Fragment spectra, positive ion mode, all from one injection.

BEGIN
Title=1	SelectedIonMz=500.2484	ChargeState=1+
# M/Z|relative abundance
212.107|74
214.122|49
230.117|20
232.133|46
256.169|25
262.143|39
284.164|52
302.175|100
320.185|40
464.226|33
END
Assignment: Ion C24H38NO10+, likely [M+H]+ of C24H37NO10; structure open. Confidence 0.93. Eluted at 3.8 min.
Assigned peaks: m/z 464.226 C24H34NO8+ (2 H2O lost); m/z 320.185 C18H26NO4+; m/z 302.175 C18H24NO3+; m/z 262.143 C15H20NO3+; m/z 256.169 C17H22NO+; m/z 232.133 C14H18NO2+; m/z 230.117 C14H16NO2+; m/z 214.122 C14H16NO+; m/z 212.107 C14H14NO+

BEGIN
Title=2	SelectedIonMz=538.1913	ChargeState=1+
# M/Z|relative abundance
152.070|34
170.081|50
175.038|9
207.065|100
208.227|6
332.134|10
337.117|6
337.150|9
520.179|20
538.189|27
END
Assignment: Ion C25H32NO12+, likely [M+H]+ of C25H31NO12; structure open. Confidence 0.97. Eluted at 3.9 min.
Assigned peaks: m/z 538.189 C25H32NO12+ (precursor); m/z 332.134 C14H22NO8+; m/z 207.065 C11H11O4+; m/z 175.038 C10H7O3+; m/z 170.081 C8H12NO3+; m/z 152.070 C8H10NO2+
Candidates for C25H31NO12 [M+H]+, with the chance of each: COc1cc(C=CC(=O)OCC2OC(OCc3cnc(C)c(O)c3CO)C(O)C(O)C2O)cc(OC)c1O (in silico): 0.19; other: 0.81

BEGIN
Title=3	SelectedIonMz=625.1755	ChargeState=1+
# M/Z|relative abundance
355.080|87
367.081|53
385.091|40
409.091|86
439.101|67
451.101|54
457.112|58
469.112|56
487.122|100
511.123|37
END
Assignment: Ion formula C28H33O16+; adduct and structure open. Confidence 1.00. Eluted at 3.9 min.
Assigned peaks: m/z 511.123 C26H23O11+; m/z 487.122 C24H23O11+; m/z 457.112 C23H21O10+; m/z 385.091 C20H17O8+; m/z 367.081 C20H15O7+; m/z 355.080 C19H15O7+

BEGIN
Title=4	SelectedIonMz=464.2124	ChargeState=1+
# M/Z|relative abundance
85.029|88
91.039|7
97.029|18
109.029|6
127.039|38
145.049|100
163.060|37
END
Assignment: Ion C20H34NO11+, likely [M+NH4]+ of C20H30O11; structure open. Confidence 1.00. Eluted at 4.0 min.
Assigned peaks: m/z 163.060 C6H11O5+; m/z 145.049 C6H9O4+; m/z 127.039 C6H7O3+; m/z 109.029 C6H5O2+; m/z 97.029 C5H5O2+; m/z 91.039 C3H7O3+; m/z 85.029 C4H5O2+
Candidates for C20H30O11 [M+NH4]+, with the chance of each: OCC1OC(OCC2OC(OCCc3ccccc3)C(O)C(O)C2O)C(O)C(O)C1O: 0.13; Phenethyl sophoroside, OCC1OC(OC2C(OCCc3ccccc3)OC(CO)C(O)C2O)C(O)C(O)C1O: 0.07; other: 0.80

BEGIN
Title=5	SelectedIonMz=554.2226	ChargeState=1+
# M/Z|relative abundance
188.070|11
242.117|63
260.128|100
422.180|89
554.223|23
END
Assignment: Ion formula C26H36NO12+; adduct and structure open. Confidence 0.94. Eluted at 4.0 min.
Assigned peaks: m/z 554.223 C26H36NO12+ (precursor); m/z 422.180 C21H28NO8+; m/z 260.128 C15H18NO3+; m/z 242.117 C15H16NO2+; m/z 188.070 C11H10NO2+

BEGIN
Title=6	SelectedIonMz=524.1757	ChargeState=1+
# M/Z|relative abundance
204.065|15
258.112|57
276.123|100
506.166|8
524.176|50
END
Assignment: Formula only (level 4): ion C24H30NO12+; adduct uncertain. Eluted at 4.0 min.
Assigned peaks: m/z 524.176 C24H30NO12+ (precursor); m/z 506.166 C24H28NO11+ (H2O lost); m/z 276.123 C15H18NO4+; m/z 258.112 C15H16NO3+; m/z 204.065 C11H10NO3+

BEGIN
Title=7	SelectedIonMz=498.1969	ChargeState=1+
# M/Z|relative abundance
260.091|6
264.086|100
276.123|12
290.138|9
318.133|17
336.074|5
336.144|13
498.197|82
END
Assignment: Ion C23H32NO11+, likely [M+H]+ of C23H31NO11; structure open. Confidence 0.98. Eluted at 4.1 min.
Assigned peaks: m/z 498.197 C23H32NO11+ (precursor); m/z 336.144 C17H22NO6+; m/z 318.133 C17H20NO5+; m/z 290.138 C16H20NO4+; m/z 276.123 C15H18NO4+; m/z 264.086 C13H14NO5+; m/z 260.091 C14H14NO4+

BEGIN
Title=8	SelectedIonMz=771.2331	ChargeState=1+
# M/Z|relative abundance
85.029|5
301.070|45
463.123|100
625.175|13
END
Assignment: Ion C34H43O20+, likely [M+H]+ of C34H42O20; structure open. Confidence 0.94. Eluted at 4.1 min.
Assigned peaks: m/z 625.175 C28H33O16+; m/z 463.123 C22H23O11+; m/z 301.070 C16H13O6+; m/z 85.029 C4H5O2+

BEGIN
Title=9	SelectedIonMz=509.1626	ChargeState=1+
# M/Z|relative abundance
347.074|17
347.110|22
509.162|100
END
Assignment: Ion C22H30NaO12+, likely [M+Na]+ of C22H30O12; structure open. Confidence 0.96. Eluted at 4.1 min.
Assigned peaks: m/z 509.162 C22H30NaO12+ (precursor); m/z 347.110 C16H20NaO7+; m/z 347.074 C15H16NaO8+

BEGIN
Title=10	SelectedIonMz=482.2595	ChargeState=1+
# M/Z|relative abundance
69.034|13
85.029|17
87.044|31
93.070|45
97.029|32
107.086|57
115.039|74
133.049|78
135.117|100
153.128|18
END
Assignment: Ion C21H40NO11+, likely [M+NH4]+ of C21H36O11; structure open. Confidence 0.97. Eluted at 4.1 min.
Assigned peaks: m/z 153.128 C10H17O+; m/z 135.117 C10H15+; m/z 133.049 C5H9O4+; m/z 115.039 C5H7O3+; m/z 107.086 C8H11+; m/z 97.029 C5H5O2+; m/z 93.070 C7H9+; m/z 87.044 C4H7O2+; m/z 85.029 C4H5O2+; m/z 69.034 C4H5O+

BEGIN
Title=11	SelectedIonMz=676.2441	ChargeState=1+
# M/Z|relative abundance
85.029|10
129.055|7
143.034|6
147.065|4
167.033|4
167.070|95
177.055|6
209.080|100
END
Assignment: Best ion formula, uncertain: C29H42NO17+. This ion alone may not settle the call. Confidence 0.71. Eluted at 4.2 min.
Assigned peaks: m/z 209.080 C11H13O4+; m/z 177.055 C10H9O3+; m/z 167.070 C9H11O3+; m/z 167.033 C8H7O4+; m/z 147.065 C6H11O4+; m/z 143.034 C6H7O4+; m/z 129.055 C6H9O3+; m/z 85.029 C4H5O2+

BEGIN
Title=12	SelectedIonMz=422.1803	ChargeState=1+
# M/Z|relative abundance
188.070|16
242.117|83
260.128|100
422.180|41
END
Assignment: Ion formula C21H28NO8+; adduct and structure open. Confidence 1.00. Eluted at 4.2 min.
Assigned peaks: m/z 422.180 C21H28NO8+ (precursor); m/z 260.128 C15H18NO3+; m/z 242.117 C15H16NO2+; m/z 188.070 C11H10NO2+

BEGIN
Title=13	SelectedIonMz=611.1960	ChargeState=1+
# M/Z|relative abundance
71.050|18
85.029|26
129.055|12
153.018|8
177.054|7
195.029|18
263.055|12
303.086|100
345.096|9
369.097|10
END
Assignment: Neohesperidin, COc1ccc(C2CC(=O)c3c(O)cc(OC4OC(CO)C(O)C(O)C4OC4OC(C)C(O)C(O)C4O)cc3O2)cc1O or a close isomer (C28H34O15, [M+H]+). Confidence 1.00. Eluted at 4.2 min.
Assigned peaks: m/z 369.097 C20H17O7+; m/z 345.096 C18H17O7+; m/z 303.086 C16H15O6+; m/z 263.055 C13H11O6+; m/z 195.029 C9H7O5+; m/z 177.054 C10H9O3+; m/z 153.018 C7H5O4+; m/z 129.055 C6H9O3+; m/z 85.029 C4H5O2+; m/z 71.050 C4H7O+
Candidates for C28H34O15 [M+H]+, with the chance of each: Hesperidin, COc1ccc(C2CC(=O)c3c(O)cc(OC4OC(COC5OC(C)C(O)C(O)C5O)C(O)C(O)C4O)cc3O2)cc1O: 0.30; Neohesperidin, COc1ccc(C2CC(=O)c3c(O)cc(OC4OC(CO)C(O)C(O)C4OC4OC(C)C(O)C(O)C4O)cc3O2)cc1O: 0.18; Clematin, COc1cc(C2CC(=O)c3c(O)cc(OC4OC(COC5OC(C)C(O)C(O)C5O)C(O)C(O)C4O)cc3O2)ccc1O: 0.04; other: 0.48

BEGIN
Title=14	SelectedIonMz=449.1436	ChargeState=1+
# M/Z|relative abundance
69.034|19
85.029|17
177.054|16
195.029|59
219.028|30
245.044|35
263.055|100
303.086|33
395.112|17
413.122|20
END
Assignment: Ion formula C22H25O10+; adduct and structure open. Confidence 1.00. Eluted at 4.2 min.
Assigned peaks: m/z 413.122 C22H21O8+ (2 H2O lost); m/z 395.112 C22H19O7+ (3 H2O lost); m/z 303.086 C16H15O6+; m/z 263.055 C13H11O6+; m/z 245.044 C13H9O5+; m/z 219.028 C11H7O5+; m/z 195.029 C9H7O5+; m/z 177.054 C10H9O3+; m/z 85.029 C4H5O2+; m/z 69.034 C4H5O+

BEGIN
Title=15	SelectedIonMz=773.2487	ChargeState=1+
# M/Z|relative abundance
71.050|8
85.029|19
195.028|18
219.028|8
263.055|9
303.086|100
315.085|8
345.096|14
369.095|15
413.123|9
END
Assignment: Ion C34H45O20+, likely [M+H]+ of C34H44O20; structure open. Confidence 0.98. Eluted at 4.2 min.
Assigned peaks: m/z 413.123 C22H21O8+; m/z 369.095 C20H17O7+; m/z 345.096 C18H17O7+; m/z 315.085 C17H15O6+; m/z 303.086 C16H15O6+; m/z 263.055 C13H11O6+; m/z 219.028 C11H7O5+; m/z 195.028 C9H7O5+; m/z 85.029 C4H5O2+; m/z 71.050 C4H7O+
Candidates for C34H44O20 [M+H]+, with the chance of each: alpha-Glucosyl Hesperidin, COc1ccc(C2CC(=O)c3c(O)cc(OC4OC(COC5OC(C)C(O)C(O)C5O)C(OC5OC(CO)C(O)C(O)C5O)C(O)C4O)cc3O2)cc1O: 0.08; COc1ccc(C2CC(=O)c3c(O)cc(OC4OC(COC5OC(CO)C(O)C(O)C5O)C(O)C(O)C4OC4OC(C)C(O)C(O)C4O)cc3O2)cc1O (in silico): 0.05; COc1ccc(C2CC(=O)c3c(O)cc(OC4OC(COC5OC(C)C(O)C(O)C5O)C(O)C(O)C4OC4OC(CO)C(O)C(O)C4O)cc3O2)cc1O: 0.04; COc1cc(C2CC(=O)c3c(O)cc(OC4OC(CO)C(O)C(O)C4O)cc3O2)ccc1OC1OC(COC2OC(C)C(O)C(O)C2O)C(O)C(O)C1O: 0.04; other: 0.79

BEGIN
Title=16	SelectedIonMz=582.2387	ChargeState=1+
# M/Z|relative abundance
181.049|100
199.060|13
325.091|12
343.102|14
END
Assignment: Ion C24H40NO15+, likely [M+NH4]+ of C24H36O15; structure open. Confidence 0.97. Eluted at 4.2 min.
Assigned peaks: m/z 343.102 C15H19O9+; m/z 199.060 C9H11O5+; m/z 181.049 C9H9O4+

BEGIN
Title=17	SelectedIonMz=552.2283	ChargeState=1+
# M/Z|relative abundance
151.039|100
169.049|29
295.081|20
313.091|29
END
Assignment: Ion C23H38NO14+, likely [M+NH4]+ of C23H34O14; structure open. Confidence 0.98. Eluted at 4.2 min.
Assigned peaks: m/z 313.091 C14H17O8+; m/z 295.081 C14H15O7+; m/z 169.049 C8H9O4+; m/z 151.039 C8H7O3+

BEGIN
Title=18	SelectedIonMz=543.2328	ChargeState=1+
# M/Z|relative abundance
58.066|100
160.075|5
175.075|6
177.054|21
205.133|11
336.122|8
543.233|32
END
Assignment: Ion formula C28H35N2O9+; adduct and structure open. Confidence 0.97. Eluted at 4.2 min.
Assigned peaks: m/z 543.233 C28H35N2O9+ (precursor); m/z 336.122 C20H18NO4+; m/z 205.133 C12H17N2O+; m/z 177.054 C10H9O3+; m/z 175.075 C11H11O2+; m/z 160.075 C10H10NO+; m/z 58.066 C3H8N+

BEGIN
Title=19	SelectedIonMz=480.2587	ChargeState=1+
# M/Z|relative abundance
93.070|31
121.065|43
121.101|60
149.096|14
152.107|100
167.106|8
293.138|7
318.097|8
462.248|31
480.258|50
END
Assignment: Ion formula C25H38NO8+; adduct and structure open. Likely class: Saccharolipids. Confidence 0.95. Eluted at 4.3 min.
Assigned peaks: m/z 480.258 C25H38NO8+ (precursor); m/z 462.248 C25H36NO7+ (H2O lost); m/z 293.138 C16H21O5+; m/z 167.106 C10H15O2+; m/z 152.107 C9H14NO+; m/z 149.096 C10H13O+; m/z 121.101 C9H13+; m/z 121.065 C8H9O+; m/z 93.070 C7H9+

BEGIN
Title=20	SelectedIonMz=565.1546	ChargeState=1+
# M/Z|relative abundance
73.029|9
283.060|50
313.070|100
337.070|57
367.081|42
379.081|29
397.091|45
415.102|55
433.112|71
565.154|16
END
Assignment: Ion C26H29O14+, likely [M+H]+ of C26H28O14; structure open. Confidence 0.98. Eluted at 4.3 min.
Assigned peaks: m/z 565.154 C26H29O14+ (precursor); m/z 433.112 C21H21O10+; m/z 415.102 C21H19O9+; m/z 397.091 C21H17O8+; m/z 367.081 C20H15O7+; m/z 337.070 C19H13O6+; m/z 313.070 C17H13O6+; m/z 283.060 C16H11O5+; m/z 73.029 C3H5O2+
Candidates for C26H28O14 [M+H]+, with the chance of each: O=c1cc(-c2ccc(O)cc2)oc2c(C3OC(CO)C(O)C(O)C3OC3OCC(O)C(O)C3O)c(O)cc(O)c12: 0.34; Isovitexin 2''-O-arabinoside, O=c1cc(-c2ccc(O)cc2)oc2cc(O)c(C3OC(CO)C(O)C(O)C3OC3OCC(O)C(O)C3O)c(O)c12: 0.13; other: 0.53

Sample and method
Organism: Citrus hystrix
Mass spectrometer: Orbitrap Fusion
Study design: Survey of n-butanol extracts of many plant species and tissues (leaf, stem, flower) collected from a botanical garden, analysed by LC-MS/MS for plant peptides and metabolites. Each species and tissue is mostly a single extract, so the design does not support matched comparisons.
Setting: botanical garden, adult live plants
Material: stem
Dataset: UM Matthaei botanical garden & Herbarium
